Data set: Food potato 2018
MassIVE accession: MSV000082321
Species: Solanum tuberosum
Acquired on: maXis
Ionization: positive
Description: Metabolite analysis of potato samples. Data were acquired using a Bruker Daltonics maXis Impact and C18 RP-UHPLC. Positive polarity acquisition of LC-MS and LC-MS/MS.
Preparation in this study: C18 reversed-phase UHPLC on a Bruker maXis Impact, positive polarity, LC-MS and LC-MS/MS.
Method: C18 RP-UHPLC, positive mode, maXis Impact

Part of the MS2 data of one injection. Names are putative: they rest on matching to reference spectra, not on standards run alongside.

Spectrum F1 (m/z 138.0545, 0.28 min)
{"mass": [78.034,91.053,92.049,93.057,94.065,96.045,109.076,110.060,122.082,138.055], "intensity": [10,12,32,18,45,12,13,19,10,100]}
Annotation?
Peaks explained: 94.065 C6H8N+, 92.049 C6H6N+. Ion formula C7H8NO2+; adduct and structure open. Likely class: Pyridines and derivatives.

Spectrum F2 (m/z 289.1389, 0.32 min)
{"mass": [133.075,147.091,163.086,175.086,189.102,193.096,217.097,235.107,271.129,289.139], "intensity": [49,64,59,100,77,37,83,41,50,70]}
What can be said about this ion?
Peaks explained: 217.097 C12H13N2O2+, 175.086 C10H11N2O+. Likely formula C12H20N2O6 ([M+H]+, ion C12H21N2O6+). Likely class: Diazines.
Candidates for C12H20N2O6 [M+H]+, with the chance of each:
4-[6-(2,3,4-trihydroxybutyl)pyrazin-2-yl]butane-1,2,3-triol, OCC(O)C(O)Cc1cncc(CC(O)C(O)CO)n1, p=9%
4-[5-(2,3,4-trihydroxybutyl)pyrazin-2-yl]butane-1,2,3-triol, OCC(O)C(O)Cc1cnc(CC(O)C(O)CO)cn1 (in silico), p=6%
other, p=85%

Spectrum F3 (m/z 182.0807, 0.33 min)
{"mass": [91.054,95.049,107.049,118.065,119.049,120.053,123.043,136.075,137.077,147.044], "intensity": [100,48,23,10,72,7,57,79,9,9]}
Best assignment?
Neutral losses: CH2O2 (formic acid (or H2O + CO)) to 136.075. Characteristic ions: 136.075 tyrosine immonium, 91.054 benzyl/tropylium. Putatively Tyrosine (C9H11NO3, [M+H]+): Oc1ccc(CC(N)C(=O)O)cc1. (Organic acids and derivatives / Carboxylic acids and derivatives)

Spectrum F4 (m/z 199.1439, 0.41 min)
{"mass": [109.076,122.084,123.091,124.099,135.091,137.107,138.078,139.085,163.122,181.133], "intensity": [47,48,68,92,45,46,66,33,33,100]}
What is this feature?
Assigned ions: 181.133 C10H17N2O+, 137.107 C8H13N2+, 123.091 C7H11N2+, 109.076 C6H9N2+. Ion formula C10H19N2O2+; adduct and structure open.

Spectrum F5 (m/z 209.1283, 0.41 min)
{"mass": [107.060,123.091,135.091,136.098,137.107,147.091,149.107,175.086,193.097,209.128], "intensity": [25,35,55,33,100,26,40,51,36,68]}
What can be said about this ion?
Fragment formulas: 175.086 C10H11N2O+, 137.107 C8H13N2+, 135.091 C8H11N2+. Ion formula C11H17N2O2+; adduct and structure open.

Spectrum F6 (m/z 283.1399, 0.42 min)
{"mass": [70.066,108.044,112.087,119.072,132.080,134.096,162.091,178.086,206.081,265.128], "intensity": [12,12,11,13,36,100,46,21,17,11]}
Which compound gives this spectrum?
Fragments: 206.081 C11H12NO3+, 178.086 C10H12NO2+, 162.091 C10H12NO+, 134.096 C9H12N+, 132.080 C9H10N+, 70.066 C4H8N+. Likely formula C12H18N4O4 ([M+H]+, ion C12H19N4O4+). Likely class: Carboxylic acids and derivatives.

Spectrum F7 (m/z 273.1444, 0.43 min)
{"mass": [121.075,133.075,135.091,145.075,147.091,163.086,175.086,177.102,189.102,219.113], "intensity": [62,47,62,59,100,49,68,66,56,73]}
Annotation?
Likely formula C12H20N2O5 ([M+H]+, ion C12H21N2O5+). Likely class: Diazines.
Candidates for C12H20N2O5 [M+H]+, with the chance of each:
4-[5-(3,4-dihydroxybutyl)pyrazin-2-yl]butane-1,2,3-triol, OCC(O)CCc1cnc(CC(O)C(O)CO)cn1, p=18%
other, p=82%

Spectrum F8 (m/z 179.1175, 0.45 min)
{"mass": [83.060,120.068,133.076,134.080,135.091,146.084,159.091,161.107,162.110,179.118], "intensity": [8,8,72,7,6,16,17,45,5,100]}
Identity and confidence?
Assigned ions: 161.107 C10H13N2+, 133.076 C8H9N2+. Ion formula C10H15N2O+; adduct and structure open.

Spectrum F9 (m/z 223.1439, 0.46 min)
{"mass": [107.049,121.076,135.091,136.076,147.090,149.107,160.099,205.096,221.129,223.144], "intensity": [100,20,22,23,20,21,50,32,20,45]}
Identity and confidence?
Main product ions: 149.107 C9H13N2+, 147.090 C9H11N2+, 136.076 C8H10NO+, 135.091 C8H11N2+, 121.076 C7H9N2+, 107.049 C7H7O+. Ion formula C12H19N2O2+; adduct and structure open.

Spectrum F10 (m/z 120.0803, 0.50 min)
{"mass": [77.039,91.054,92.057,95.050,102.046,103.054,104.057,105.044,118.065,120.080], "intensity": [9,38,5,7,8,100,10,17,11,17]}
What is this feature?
Main product ions: 103.054 C8H7+, 91.054 C7H7+, 77.039 C6H5+. Ion formula C8H10N+; adduct and structure open.

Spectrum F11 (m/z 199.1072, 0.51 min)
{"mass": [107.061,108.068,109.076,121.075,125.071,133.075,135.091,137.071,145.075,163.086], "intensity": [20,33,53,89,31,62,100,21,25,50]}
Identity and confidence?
Main product ions: 163.086 C9H11N2O+, 135.091 C8H11N2+, 133.075 C8H9N2+, 125.071 C6H9N2O+, 121.075 C7H9N2+, 109.076 C6H9N2+. Likely formula C9H14N2O3 ([M+H]+, ion C9H15N2O3+). Likely class: Diazines.
Candidates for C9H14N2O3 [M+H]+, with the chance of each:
2-Methyl-3-(2',3',4'-trihydroxybutyl)pyrazine, Cc1nccnc1CC(O)C(O)CO, p=36%
4-(6-methylpyrazin-2-yl)butane-1,2,3-triol, Cc1cncc(CC(O)C(O)CO)n1, p=17%
other, p=47%

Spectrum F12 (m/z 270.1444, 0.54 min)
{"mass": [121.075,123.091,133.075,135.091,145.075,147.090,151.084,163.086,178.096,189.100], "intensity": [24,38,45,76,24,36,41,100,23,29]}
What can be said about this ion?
Likely formula C12H19N3O4 ([M+H]+, ion C12H20N3O4+).

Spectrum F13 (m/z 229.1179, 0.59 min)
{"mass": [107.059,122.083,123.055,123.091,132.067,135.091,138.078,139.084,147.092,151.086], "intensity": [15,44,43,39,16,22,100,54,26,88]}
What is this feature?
Likely formula C10H16N2O4 ([M+H]+, ion C10H17N2O4+). Likely class: Diazines.
Candidates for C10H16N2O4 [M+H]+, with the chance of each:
1-(5-ethylpyrazin-2-yl)butane-1,2,3,4-tetrol, CCc1cnc(C(O)C(O)C(O)CO)cn1, p=18%
1-(6-ethylpyrazin-2-yl)butane-1,2,3,4-tetrol, CCc1cncc(C(O)C(O)C(O)CO)n1, p=14%
1-(5,6-dimethylpyrazin-2-yl)butane-1,2,3,4-tetrol, Cc1ncc(C(O)C(O)C(O)CO)nc1C, p=4%
other, p=64%

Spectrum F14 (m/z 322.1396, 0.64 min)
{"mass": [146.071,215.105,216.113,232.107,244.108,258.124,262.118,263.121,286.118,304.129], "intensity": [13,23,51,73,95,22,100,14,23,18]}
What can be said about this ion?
Fragment formulas: 286.118 C15H16N3O3+, 262.118 C13H16N3O3+, 244.108 C13H14N3O2+, 232.107 C12H14N3O2+, 216.113 C12H14N3O+, 215.105 C14H15O2+. Likely formula C15H19N3O5 ([M+H]+, ion C15H20N3O5+).

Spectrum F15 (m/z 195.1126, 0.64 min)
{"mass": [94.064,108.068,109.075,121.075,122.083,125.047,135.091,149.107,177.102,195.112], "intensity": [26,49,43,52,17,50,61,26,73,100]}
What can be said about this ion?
Peaks explained: 177.102 C10H13N2O+, 135.091 C8H11N2+. Likely formula C10H14N2O2 ([M+H]+, ion C10H15N2O2+). Likely class: Carboxylic acids and derivatives.

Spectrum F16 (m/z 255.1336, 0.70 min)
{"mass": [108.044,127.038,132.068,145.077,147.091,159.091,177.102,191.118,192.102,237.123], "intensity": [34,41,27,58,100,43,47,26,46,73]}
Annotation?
Peaks explained: 237.123 C12H17N2O3+, 177.102 C10H13N2O+, 147.091 C9H11N2+, 145.077 C9H9N2+. Likely formula C12H18N2O4 ([M+H]+, ion C12H19N2O4+).

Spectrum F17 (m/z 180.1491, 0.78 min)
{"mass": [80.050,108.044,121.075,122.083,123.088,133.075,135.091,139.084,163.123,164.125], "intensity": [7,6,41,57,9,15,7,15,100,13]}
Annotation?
Assigned ions: 163.123 C10H15N2+, 135.091 C8H11N2+, 121.075 C7H9N2+, 80.050 C5H6N+. Likely formula C10H17N3 ([M+H]+, ion C10H18N3+).

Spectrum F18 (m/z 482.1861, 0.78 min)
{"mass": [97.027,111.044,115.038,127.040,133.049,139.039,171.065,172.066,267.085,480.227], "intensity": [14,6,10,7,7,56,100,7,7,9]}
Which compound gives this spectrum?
Main product ions: 171.065 C8H11O4+, 139.039 C7H7O3+, 133.049 C5H9O4+, 115.038 C5H7O3+, 111.044 C6H7O2+, 97.027 C5H5O2+. Likely formula C19H28O13 ([M+NH4]+, ion C19H32NO13+).

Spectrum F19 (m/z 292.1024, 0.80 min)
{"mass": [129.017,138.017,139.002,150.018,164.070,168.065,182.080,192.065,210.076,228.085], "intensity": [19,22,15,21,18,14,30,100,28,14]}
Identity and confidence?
Main product ions: 210.076 C10H12NO4+, 192.065 C10H10NO3+, 182.080 C9H12NO3+, 150.018 C7H4NO3+, 138.017 C6H4NO3+, 129.017 C5H5O4+. Likely formula C11H17NO8 ([M+H]+, ion C11H18NO8+). Likely class: Carboxylic acids and derivatives.
Candidates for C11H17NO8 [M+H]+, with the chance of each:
CC(C)C(NC(=O)CC(O)(CC(=O)O)C(=O)O)C(=O)O (in silico), p=10%
CC(C)C(NC(=O)C(O)(CC(=O)O)CC(=O)O)C(=O)O (in silico), p=8%
other, p=82%

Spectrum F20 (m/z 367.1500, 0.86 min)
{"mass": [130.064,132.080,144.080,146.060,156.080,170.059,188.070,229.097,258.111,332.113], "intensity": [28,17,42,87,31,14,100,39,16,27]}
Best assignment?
Main product ions: 229.097 C13H13N2O2+, 188.070 C11H10NO2+, 156.080 C11H10N+, 146.060 C9H8NO+, 144.080 C10H10N+, 130.064 C9H8N+. Neutral formula C17H22N2O7 ([M+H]+); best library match 1-beta-D-Glucopyranosyl-L-tryptophan, SMILES NC(Cc1cn(C2OC(CO)C(O)C(O)C2O)c2ccccc12)C(=O)O. Belongs to Nucleoside and nucleotide analogues.
